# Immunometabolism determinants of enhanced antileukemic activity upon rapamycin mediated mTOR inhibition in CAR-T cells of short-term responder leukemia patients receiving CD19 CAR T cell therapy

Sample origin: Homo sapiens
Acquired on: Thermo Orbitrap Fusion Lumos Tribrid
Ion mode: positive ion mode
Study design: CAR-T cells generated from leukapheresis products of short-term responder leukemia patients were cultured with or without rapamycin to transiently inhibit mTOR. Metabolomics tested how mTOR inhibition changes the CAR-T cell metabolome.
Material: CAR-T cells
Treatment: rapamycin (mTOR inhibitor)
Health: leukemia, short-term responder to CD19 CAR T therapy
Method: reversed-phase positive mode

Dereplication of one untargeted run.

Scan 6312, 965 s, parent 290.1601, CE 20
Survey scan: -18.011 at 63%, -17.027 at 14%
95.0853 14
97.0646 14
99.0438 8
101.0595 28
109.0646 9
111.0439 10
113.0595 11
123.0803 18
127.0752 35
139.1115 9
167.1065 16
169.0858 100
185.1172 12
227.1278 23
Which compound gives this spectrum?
Composition C13H24NO6+; not identified further.
Annotated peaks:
- 95.0853: C7H11+
- 97.0646: C6H9O+
- 99.0438: C5H7O2+
- 101.0595: C5H9O2+
- 109.0646: C7H9O+
- 111.0439: C6H7O2+
- 113.0595: C6H9O2+
- 123.0803: C8H11O+
- 127.0752: C7H11O2+
- 139.1115: C9H15O+
- 167.1065: C10H15O2+
- 169.0858: C9H13O3+
- 185.1172: C10H17O3+
- 227.1278: C12H19O4+

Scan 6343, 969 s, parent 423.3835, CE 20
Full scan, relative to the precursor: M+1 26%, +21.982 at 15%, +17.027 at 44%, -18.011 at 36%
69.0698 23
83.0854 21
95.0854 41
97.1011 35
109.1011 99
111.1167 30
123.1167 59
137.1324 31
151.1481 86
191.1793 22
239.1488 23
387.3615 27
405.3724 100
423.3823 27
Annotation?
Composition C27H51O3+; not identified further.
Annotated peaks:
- 69.0698: C5H9+
- 83.0854: C6H11+
- 95.0854: C7H11+
- 97.1011: C7H13+
- 109.1011: C8H13+
- 111.1167: C8H15+
- 123.1167: C9H15+
- 137.1324: C10H17+
- 151.1481: C11H19+
- 191.1793: C14H23+
- 387.3615: C27H47O+
- 405.3724: C27H49O2+
- 423.3823: precursor

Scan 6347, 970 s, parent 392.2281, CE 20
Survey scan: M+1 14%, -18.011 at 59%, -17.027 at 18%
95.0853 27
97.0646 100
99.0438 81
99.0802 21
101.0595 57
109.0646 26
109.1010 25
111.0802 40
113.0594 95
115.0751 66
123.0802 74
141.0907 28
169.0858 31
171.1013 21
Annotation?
Composition C18H34NO8+; not identified further.
Annotated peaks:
- 95.0853: C7H11+
- 97.0646: C6H9O+
- 99.0438: C5H7O2+
- 99.0802: C6H11O+
- 101.0595: C5H9O2+
- 109.0646: C7H9O+
- 109.1010: C8H13+
- 111.0802: C7H11O+
- 113.0594: C6H9O2+
- 115.0751: C6H11O2+
- 123.0802: C8H11O+
- 141.0907: C8H13O2+
- 169.0858: C9H13O3+
- 171.1013: C9H15O3+

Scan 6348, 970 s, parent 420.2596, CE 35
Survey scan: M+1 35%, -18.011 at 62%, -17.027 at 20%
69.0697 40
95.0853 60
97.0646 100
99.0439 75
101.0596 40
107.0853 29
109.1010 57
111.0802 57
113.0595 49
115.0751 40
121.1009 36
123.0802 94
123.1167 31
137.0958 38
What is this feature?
Composition C20H38NO8+; not identified further.
Annotated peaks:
- 69.0697: C5H9+
- 95.0853: C7H11+
- 97.0646: C6H9O+
- 99.0439: C5H7O2+
- 101.0596: C5H9O2+
- 107.0853: C8H11+
- 109.1010: C8H13+
- 111.0802: C7H11O+
- 113.0595: C6H9O2+
- 115.0751: C6H11O2+
- 121.1009: C9H13+
- 123.0802: C8H11O+
- 123.1167: C9H15+
- 137.0958: C9H13O+

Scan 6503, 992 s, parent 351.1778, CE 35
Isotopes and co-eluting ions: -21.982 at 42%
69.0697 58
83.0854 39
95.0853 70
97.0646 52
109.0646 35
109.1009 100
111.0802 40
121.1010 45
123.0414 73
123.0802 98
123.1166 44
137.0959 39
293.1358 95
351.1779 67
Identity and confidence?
Composition C17H28NaO6+; not identified further. This ion alone may not settle the call.
Annotated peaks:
- 69.0697: C5H9+
- 83.0854: C6H11+
- 95.0853: C7H11+
- 97.0646: C6H9O+
- 109.0646: C7H9O+
- 109.1009: C8H13+
- 111.0802: C7H11O+
- 121.1010: C9H13+
- 123.0414: C5H8NaO2+
- 123.0802: C8H11O+
- 123.1166: C9H15+
- 137.0959: C9H13O+
- 293.1358: C14H22NaO5+
- 351.1779: precursor
